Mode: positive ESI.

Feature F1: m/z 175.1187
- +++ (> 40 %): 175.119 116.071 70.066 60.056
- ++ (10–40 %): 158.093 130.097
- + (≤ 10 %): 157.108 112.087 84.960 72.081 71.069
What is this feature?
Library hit: Arginine; C6H14N4O2; [M+H]+; N=C(N)NCCCC(N)C(=O)O. Compound class: Organic acids and derivatives > Carboxylic acids and derivatives. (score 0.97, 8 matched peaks). Retention time: 38 s.
Assigned peaks: 70.066 C4H8N+; 72.081 C4H10N+; 112.087 C5H10N3+ (loss of CH5NO2); 116.071 C5H10NO2+ (*CCCC(N)C(=O)O); 130.097 C5H12N3O+ (loss of CH3NO); 158.093 C6H12N3O2+ (loss of NH3); 175.119 precursor

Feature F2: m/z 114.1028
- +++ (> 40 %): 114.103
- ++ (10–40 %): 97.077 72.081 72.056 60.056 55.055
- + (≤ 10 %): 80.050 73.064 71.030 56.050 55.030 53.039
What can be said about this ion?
Likely formula C5H11N3 ([M+H]+, ion C5H12N3+). Class: Organonitrogen compounds. Retention time: 40 s.
Assigned peaks: 55.055 C4H7+ (loss of CH5N3); 56.050 C3H6N+ (loss of C2H6N2); 72.081 C4H10N+ (loss of CH2N2); 97.077 C5H9N2+ (loss of NH3); 114.103 precursor
Ranked candidates for C5H11N3 [M+H]+: 2-but-3-enylguanidine, C=CCCN=C(N)N (0.34); 2-(cyclopropylmethyl)guanidine, NC(N)=NCC1CC1 (0.05); something else (0.61)

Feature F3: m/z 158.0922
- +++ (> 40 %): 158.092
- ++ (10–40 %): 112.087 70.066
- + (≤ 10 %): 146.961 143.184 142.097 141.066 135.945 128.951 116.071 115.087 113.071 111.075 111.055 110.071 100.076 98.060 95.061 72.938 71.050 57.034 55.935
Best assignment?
Likely formula C6H11N3O2 ([M+H]+, ion C6H12N3O2+). Class: Carboxylic acids and derivatives. Retention time: 44 s.
Assigned peaks: 57.034 C3H5O+; 70.066 C4H8N+ (loss of C2H4N2O2); 95.061 C5H7N2+ (loss of CH5NO2); 98.060 C5H8NO+ (loss of CH4N2O); 100.076 C5H10NO+ (loss of CH2N2O); 112.087 C5H10N3+ (loss of CH2O2); 113.071 C5H9N2O+ (loss of CH3NO); 115.087 C5H11N2O+ (loss of HNCO); 116.071 C5H10NO2+ (loss of CH2N2); 158.092 precursor
Ranked candidates for C6H11N3O2 [M+H]+: 2-amino-5-(cyanoamino)pentanoic acid, N#CNCCCC(N)C(=O)O (0.30); NC1=NCCCC(C(=O)O)N1 (0.23); 2-amino-2-(propyliminomethylimino)acetic acid, CCCN=CN=C(N)C(=O)O (0.04); something else (0.43)

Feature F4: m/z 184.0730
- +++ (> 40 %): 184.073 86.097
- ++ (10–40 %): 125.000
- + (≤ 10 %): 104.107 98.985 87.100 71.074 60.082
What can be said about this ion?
Phosphocholine, C5H15NO4P, [M]+, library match (level 2). SMILES C[N+](C)(C)CCOP(=O)(O)O. Belongs to Organonitrogen compounds. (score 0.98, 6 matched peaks). Retention time: 48 s.
Assigned peaks: 60.082 C3H10N+ protonated trimethylamine; 86.097 C5H12N+ (loss of H3PO4); 98.985 H4O4P+ (loss of C5H11N); 104.107 C5H14NO+ choline; 125.000 C2H6O4P+ (loss of C3H9N); 184.073 precursor

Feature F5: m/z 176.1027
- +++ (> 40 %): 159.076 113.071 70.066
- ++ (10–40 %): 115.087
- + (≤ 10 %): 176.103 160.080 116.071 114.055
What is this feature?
Level 2: Citrulline | C6H13N3O3 | [M+H]+ | C(N)(CCCNC(N)=O)C(=O)O. Class: Carboxylic acids and derivatives. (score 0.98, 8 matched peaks). Retention time: 48 s.
Assigned peaks: 70.066 C4H8N+; 113.071 C5H9N2O+ (loss of CH5NO2); 114.055 C5H8NO2+ (loss of CH6N2O); 115.087 C5H11N2O+ (loss of CH3NO2); 116.071 C5H10NO2+ (*CCCC(N)C(=O)O); 159.076 C6H11N2O3+ (loss of NH3); 176.103 precursor

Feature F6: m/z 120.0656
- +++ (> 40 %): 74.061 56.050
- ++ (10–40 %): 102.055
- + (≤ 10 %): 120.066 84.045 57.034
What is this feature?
Likely formula C4H9NO3 ([M+H]+, ion C4H10NO3+). Class: Carboxylic acids and derivatives. Retention time: 48 s.
Assigned peaks: 56.050 C3H6N+ (loss of CH2O2 + H2O); 57.034 C3H5O+ (loss of CH5NO2); 74.061 C3H8NO+ (loss of CH2O2); 102.055 C4H8NO2+ (loss of H2O); 120.066 precursor
Ranked candidates for C4H9NO3 [M+H]+: threonine, CC(O)C(N)C(=O)O (0.16); something else (0.84)

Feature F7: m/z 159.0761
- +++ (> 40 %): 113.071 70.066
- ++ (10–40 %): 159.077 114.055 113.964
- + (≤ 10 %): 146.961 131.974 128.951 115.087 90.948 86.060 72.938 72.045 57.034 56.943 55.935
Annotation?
Ion formula C6H11N2O3+; adduct and structure open. Class: Carboxylic acids and derivatives. Retention time: 50 s.
Assigned peaks: 57.034 C3H5O+; 70.066 C4H8N+ (loss of C2H3NO3); 113.071 C5H9N2O+ (loss of CH2O2); 114.055 C5H8NO2+ (loss of CH3NO); 115.087 C5H11N2O+ (loss of CO2); 159.077 precursor

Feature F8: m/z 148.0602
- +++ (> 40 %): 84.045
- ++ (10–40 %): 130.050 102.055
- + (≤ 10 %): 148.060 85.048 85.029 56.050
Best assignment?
C5H9NO4, seen as [M+H]+. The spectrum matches glutamic acid, NC(CCC(=O)O)C(=O)O (MSI level 2). Class: Organic acids and derivatives > Carboxylic acids and derivatives. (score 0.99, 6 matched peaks). Retention time: 50 s.
Assigned peaks: 56.050 C3H6N+ (loss of C2H4O4); 84.045 C4H6NO+ (loss of CH2O2 + H2O); 85.029 C4H5O2+ (loss of CH5NO2); 102.055 C4H8NO2+ (loss of CH2O2); 130.050 C5H8NO3+ (loss of H2O); 148.060 precursor

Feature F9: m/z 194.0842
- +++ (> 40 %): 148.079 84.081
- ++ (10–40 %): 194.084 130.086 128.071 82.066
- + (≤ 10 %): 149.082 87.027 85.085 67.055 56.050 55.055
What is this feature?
Likely formula C7H15NO3S ([M+H]+, ion C7H16NO3S+). Class: Carboxylic acids and derivatives. Retention time: 52 s.
Assigned peaks: 56.050 C3H6N+; 82.066 C5H8N+; 84.081 C5H10N+; 87.027 C4H7S+; 128.071 C6H10NO2+ (loss of CH6OS); 130.086 C6H12NO2+ (loss of CH4OS); 148.079 C6H14NOS+ (loss of CH2O2); 194.084 precursor

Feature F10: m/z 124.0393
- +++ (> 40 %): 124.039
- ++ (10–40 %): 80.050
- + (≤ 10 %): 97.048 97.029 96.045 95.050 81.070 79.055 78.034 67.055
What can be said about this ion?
Ion formula C6H6NO2+; adduct and structure open. Class: Pyridines and derivatives. Retention time: 55 s.
Assigned peaks: 78.034 C5H4N+ (loss of CH2O2); 80.050 C5H6N+ (loss of CO2); 96.045 C5H6NO+ (loss of CO); 97.029 C5H5O2+ (loss of HCN); 124.039 precursor

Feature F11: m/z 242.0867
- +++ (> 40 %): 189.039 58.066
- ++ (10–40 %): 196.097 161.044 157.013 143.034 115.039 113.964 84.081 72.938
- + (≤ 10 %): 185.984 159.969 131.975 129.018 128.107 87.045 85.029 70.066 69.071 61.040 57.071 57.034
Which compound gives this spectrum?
Ion formula C7H16NO8+; adduct and structure open. Retention time: 62 s.
Assigned peaks: 57.034 C3H5O+; 57.071 C4H9+; 69.071 C5H9+; 85.029 C4H5O2+; 87.045 C4H7O2+; 115.039 C5H7O3+; 129.018 C5H5O4+; 143.034 C6H7O4+ (loss of CH9NO4); 157.013 C6H5O5+ (loss of CH11NO3); 161.044 C6H9O5+ (loss of CH7NO3); 189.039 C7H9O6+ (loss of 2 H2O + NH3)

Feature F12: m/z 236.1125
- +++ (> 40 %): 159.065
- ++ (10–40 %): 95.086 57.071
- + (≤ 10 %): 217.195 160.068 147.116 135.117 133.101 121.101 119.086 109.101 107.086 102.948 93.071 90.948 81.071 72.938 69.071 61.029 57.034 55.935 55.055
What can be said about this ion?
Ion formula C9H18NO6+; adduct and structure open. Retention time: 63 s.
Assigned peaks: 57.034 C3H5O+; 57.071 C4H9+; 69.071 C5H9+; 95.086 C7H11+; 109.101 C8H13+; 159.065 C7H11O4+ (loss of C2H7NO2)
Ranked candidates for C9H14O6 [M+NH4]+: triacetin, CC(=O)OCC(COC(C)=O)OC(C)=O (0.33); something else (0.67)

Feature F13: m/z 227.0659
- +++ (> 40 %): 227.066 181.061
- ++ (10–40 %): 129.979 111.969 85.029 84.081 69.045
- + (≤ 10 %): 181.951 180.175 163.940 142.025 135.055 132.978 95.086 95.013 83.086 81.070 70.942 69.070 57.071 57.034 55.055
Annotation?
Ion formula C9H11N2O5+; adduct and structure open. Retention time: 66 s.
Assigned peaks: 55.055 C4H7+; 57.034 C3H5O+; 69.045 C3H5N2+; 69.070 C5H9+; 81.070 C6H9+; 83.086 C6H11+; 85.029 C4H5O2+; 95.013 C5H3O2+; 95.086 C7H11+; 135.055 C7H7N2O+ (loss of C2H4O4); 181.061 C8H9N2O3+ (loss of CH2O2); 227.066 precursor

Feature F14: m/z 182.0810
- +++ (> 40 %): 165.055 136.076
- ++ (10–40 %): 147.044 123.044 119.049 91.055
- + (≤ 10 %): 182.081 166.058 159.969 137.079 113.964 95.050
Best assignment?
Ion formula C9H12NO3+; adduct and structure open. Class: Carboxylic acids and derivatives. Retention time: 70 s.
Assigned peaks: 91.055 C7H7+ (loss of C2H5NO3); 95.050 C6H7O+ (loss of C3H5NO2); 119.049 C8H7O+ (loss of CH5NO2); 123.044 C7H7O2+ (loss of C2H5NO); 136.076 C8H10NO+ (loss of CH2O2); 147.044 C9H7O2+ (loss of H2O + NH3); 165.055 C9H9O3+ (loss of NH3); 182.081 precursor

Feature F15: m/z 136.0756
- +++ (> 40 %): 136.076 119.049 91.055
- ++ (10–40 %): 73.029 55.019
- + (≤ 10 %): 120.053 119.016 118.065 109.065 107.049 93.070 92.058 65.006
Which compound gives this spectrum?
Ion formula C8H10NO+; adduct and structure open. May be an in-source fragment. Possibly an in-source product of F14. Retention time: 72 s.
Assigned peaks: 55.019 C3H3O+ (loss of C5H7N); 91.055 C7H7+ (loss of CH3NO); 107.049 C7H7O+ (loss of CH3N); 119.049 C8H7O+ (loss of NH3); 136.076 precursor

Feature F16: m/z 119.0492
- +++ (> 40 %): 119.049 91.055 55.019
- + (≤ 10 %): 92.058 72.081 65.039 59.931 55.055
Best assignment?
Ion formula C8H7O+; adduct and structure open. May be an in-source fragment. Retention time: 72 s.
Assigned peaks: 55.019 C3H3O+ (loss of C5H4); 65.039 C5H5+ (loss of C3H2O); 91.055 C7H7+ (loss of CO); 119.049 precursor

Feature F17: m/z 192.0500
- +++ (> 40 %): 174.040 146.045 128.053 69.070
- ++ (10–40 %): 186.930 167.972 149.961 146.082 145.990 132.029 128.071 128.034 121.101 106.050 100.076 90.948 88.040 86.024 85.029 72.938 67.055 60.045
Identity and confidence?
Ion formula C6H10NO6+; adduct and structure open. Class: Carboxylic acids and derivatives. Retention time: 74 s.
Assigned peaks: 60.045 C2H6NO+; 67.055 C5H7+; 85.029 C4H5O2+; 86.024 C3H4NO2+; 88.040 C3H6NO2+; 106.050 C3H8NO3+ (loss of C3H2O3); 128.034 C5H6NO3+ (loss of CH2O2 + H2O); 132.029 C4H6NO4+ (loss of C2H4O2); 146.045 C5H8NO4+ (loss of CH2O2); 174.040 C6H8NO5+ (loss of H2O)
Ranked candidates for C6H9NO6 [M+H]+: Nitrilotriacetic acid, O=C(O)CN(CC(=O)O)CC(=O)O (0.36); Carboxyglutamic acid, NC(CC(C(=O)O)C(=O)O)C(=O)O (0.13); something else (0.51)

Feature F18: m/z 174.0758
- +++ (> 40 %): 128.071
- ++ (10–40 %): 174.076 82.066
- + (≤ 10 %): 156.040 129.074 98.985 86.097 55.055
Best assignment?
Likely formula C7H11NO4 ([M+H]+, ion C7H12NO4+). Class: Carboxylic acids and derivatives. Retention time: 74 s.
Assigned peaks: 55.055 C4H7+; 82.066 C5H8N+ (loss of C2H4O4); 128.071 C6H10NO2+ (loss of CH2O2); 174.076 precursor

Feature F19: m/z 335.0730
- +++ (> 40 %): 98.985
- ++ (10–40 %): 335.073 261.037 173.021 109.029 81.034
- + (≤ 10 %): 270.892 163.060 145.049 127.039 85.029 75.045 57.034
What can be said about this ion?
Likely formula C9H19O11P ([M+H]+, ion C9H20O11P+). Class: Glycerophospholipids. Retention time: 76 s.
Assigned peaks: 81.034 C5H5O+; 98.985 H4O4P+; 109.029 C6H5O2+; 163.060 C6H11O5+; 173.021 C3H10O6P+; 261.037 C6H14O9P+ (loss of C3H6O2); 335.073 precursor
Ranked candidates for C9H19O11P [M+H]+: Glycerylphosphoinositol, O=P(O)(OCC(O)CO)OC1C(O)C(O)C(O)C(O)C1O (0.39); O=P(O)(OCC(O)CO)OC1OC(CO)C(O)C(O)C1O (0.04); O=P(O)(OC(CO)CO)OC1C(O)C(O)C(O)C(O)C1O (in silico) (0.03); something else (0.54)

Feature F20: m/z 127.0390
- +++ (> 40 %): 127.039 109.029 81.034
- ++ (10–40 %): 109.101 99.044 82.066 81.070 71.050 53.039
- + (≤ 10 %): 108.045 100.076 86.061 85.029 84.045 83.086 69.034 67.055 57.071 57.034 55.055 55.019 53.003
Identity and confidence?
Ion formula C6H7O3+; adduct and structure open. May be an in-source fragment. Retention time: 76 s.
Assigned peaks: 53.003 C3HO+ (loss of C3H6O2); 53.039 C4H5+ (loss of C2H2O3); 55.019 C3H3O+ (loss of C3H4O2); 55.055 C4H7+ (loss of C2O3); 57.034 C3H5O+ (loss of C3H2O2); 69.034 C4H5O+ (loss of C2H2O2); 71.050 C4H7O+ (loss of C2O2); 81.034 C5H5O+ (loss of CH2O2); 85.029 C4H5O2+ (loss of C2H2O); 99.044 C5H7O2+ (loss of CO); 109.029 C6H5O2+ (loss of H2O); 127.039 precursor

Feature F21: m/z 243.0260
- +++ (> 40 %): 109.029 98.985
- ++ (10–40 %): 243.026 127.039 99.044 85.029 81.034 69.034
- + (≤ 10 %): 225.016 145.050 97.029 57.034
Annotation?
Ion formula C6H12O8P+; adduct and structure open. Class: Organooxygen compounds. Retention time: 80 s.
Assigned peaks: 57.034 C3H5O+; 69.034 C4H5O+; 81.034 C5H5O+; 85.029 C4H5O2+; 98.985 H4O4P+; 99.044 C5H7O2+; 109.029 C6H5O2+; 127.039 C6H7O3+; 225.016 C6H10O7P+ (loss of H2O); 243.026 precursor

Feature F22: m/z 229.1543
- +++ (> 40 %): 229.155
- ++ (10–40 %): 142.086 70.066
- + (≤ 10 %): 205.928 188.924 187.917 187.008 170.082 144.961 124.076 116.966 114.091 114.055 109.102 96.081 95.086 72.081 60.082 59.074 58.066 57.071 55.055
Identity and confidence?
Ion formula C11H21N2O3+; adduct and structure open. Class: Carboxylic acids and derivatives. Retention time: 92 s.
Assigned peaks: 58.066 C3H8N+; 60.082 C3H10N+; 70.066 C4H8N+; 114.055 C5H8NO2+; 114.091 C6H12NO+; 124.076 C7H10NO+; 142.086 C7H12NO2+ (loss of C4H9NO); 229.155 precursor
Ranked candidates for C11H20N2O3 [M]+: Tmap, CC(C(=O)N1CCCC1C(=O)[O-])[N+](C)(C)C (0.30); something else (0.70)

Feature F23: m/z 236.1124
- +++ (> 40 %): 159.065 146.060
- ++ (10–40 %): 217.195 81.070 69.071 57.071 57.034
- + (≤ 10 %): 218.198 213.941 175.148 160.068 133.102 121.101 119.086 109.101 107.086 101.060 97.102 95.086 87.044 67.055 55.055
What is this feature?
Ion formula C9H18NO6+; adduct and structure open. Retention time: 98 s.
Assigned peaks: 55.055 C4H7+; 57.034 C3H5O+; 57.071 C4H9+; 67.055 C5H7+; 69.071 C5H9+; 81.070 C6H9+; 95.086 C7H11+; 97.102 C7H13+; 109.101 C8H13+; 159.065 C7H11O4+ (loss of C2H7NO2)

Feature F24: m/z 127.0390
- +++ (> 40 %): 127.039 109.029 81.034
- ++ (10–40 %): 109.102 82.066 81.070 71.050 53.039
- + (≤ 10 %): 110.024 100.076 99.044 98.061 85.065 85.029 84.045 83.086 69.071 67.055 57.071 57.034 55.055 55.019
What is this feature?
Ion formula C6H7O3+; adduct and structure open. Retention time: 100 s.
Assigned peaks: 53.039 C4H5+ (loss of C2H2O3); 55.019 C3H3O+ (loss of C3H4O2); 55.055 C4H7+ (loss of C2O3); 57.034 C3H5O+ (loss of C3H2O2); 71.050 C4H7O+ (loss of C2O2); 81.034 C5H5O+ (loss of CH2O2); 85.029 C4H5O2+ (loss of C2H2O); 99.044 C5H7O2+ (loss of CO); 109.029 C6H5O2+ (loss of H2O); 127.039 precursor

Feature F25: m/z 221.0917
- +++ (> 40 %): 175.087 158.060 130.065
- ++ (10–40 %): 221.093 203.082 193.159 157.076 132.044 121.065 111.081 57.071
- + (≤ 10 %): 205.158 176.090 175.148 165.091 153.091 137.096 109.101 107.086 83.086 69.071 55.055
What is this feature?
Likely formula C11H12N2O3 ([M+H]+, ion C11H13N2O3+). Retention time: 106 s.
Assigned peaks: 55.055 C4H7+; 57.071 C4H9+; 69.071 C5H9+; 107.086 C8H11+; 109.101 C8H13+; 111.081 C7H11O+; 121.065 C8H9O+; 130.065 C9H8N+ (loss of C2H5NO3); 132.044 C8H6NO+ (loss of C3H7NO2); 137.096 C9H13O+ (loss of C2N2O2); 153.091 C9H13O2+ (loss of C2N2O); 157.076 C10H9N2+ (loss of CH2O2 + H2O); 158.060 C10H8NO+ (loss of CH5NO2); 165.091 C10H13O2+ (loss of CN2O); 175.087 C10H11N2O+ (loss of CH2O2); 203.082 C11H11N2O2+ (loss of H2O); 221.093 precursor
Ranked candidates for C11H12N2O3 [M+H]+: Oxindolylalanine, NC(CC1C(=O)Nc2ccccc21)C(=O)O (0.47); something else (0.53)

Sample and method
Run type: pooled QC
Study: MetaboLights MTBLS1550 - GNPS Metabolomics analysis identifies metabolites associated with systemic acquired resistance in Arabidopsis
